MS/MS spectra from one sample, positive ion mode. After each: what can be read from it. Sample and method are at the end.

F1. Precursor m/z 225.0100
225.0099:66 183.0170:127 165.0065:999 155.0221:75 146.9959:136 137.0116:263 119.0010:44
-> Tentative composition C7H10KN2O2S+. Confidence 0.85. Retention time: 0.3 min.
Annotated peaks: 119.0010: C4H4KN2+; 137.0116: C4H6KN2O+ (C3H4OS lost); 146.9959: C5H4KN2O+ (C2H6OS lost); 155.0221: C4H8KN2O2+ (C3H2S lost); 165.0065: C5H6KN2O2+ (C2H4S lost); 225.0099: precursor

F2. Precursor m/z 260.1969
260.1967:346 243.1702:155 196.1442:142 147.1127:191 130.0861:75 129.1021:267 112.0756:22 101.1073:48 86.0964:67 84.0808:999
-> Putatively H-Lys-Leu-OH (C12H25N3O3, [M+H]+): CC(C)CC(NC(=O)C(N)CCCCN)C(=O)O The spectrum does not separate it from Lysyl-Isoleucine (CCC(C)C(NC(=O)C(N)CCCCN)C(=O)O). Retention time: 0.3 min.
Annotated peaks: 84.0808: C5H10N+; 86.0964: C5H12N+; 101.1073: C5H13N2+; 129.1021: C6H13N2O+; 130.0861: C6H12NO2+; 147.1127: C6H15N2O2+; 243.1702: C12H23N2O3+ (NH3 lost); 260.1967: precursor

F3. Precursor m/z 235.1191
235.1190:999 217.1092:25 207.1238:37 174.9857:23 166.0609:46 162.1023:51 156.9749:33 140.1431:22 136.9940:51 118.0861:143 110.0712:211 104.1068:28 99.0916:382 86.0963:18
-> Tentative composition C11H15N4O2+. Confidence 0.86. Retention time: 0.4 min.
Annotated peaks: 86.0963: C5H12N+; 99.0916: C5H11N2+; 110.0712: C5H8N3+; 118.0861: C5H12NO2+; 162.1023: C9H12N3+ (C2H3NO2 lost); 166.0609: C7H8N3O2+ (C4H7N lost); 207.1238: C10H15N4O+ (CO lost); 217.1092: C11H13N4O+ (H2O lost); 235.1190: precursor

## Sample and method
Source: Tunicata
Mass spectrometer: Q Exactive
Preparation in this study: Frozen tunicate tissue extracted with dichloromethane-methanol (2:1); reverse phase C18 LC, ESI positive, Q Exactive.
Sample metadata: strain: Didemnum sp - Orange; method: C18 reverse phase, ESI positive, Q Exactive; material: tunicate tissue; extract: dichloromethane-methanol (2:1)
Dataset: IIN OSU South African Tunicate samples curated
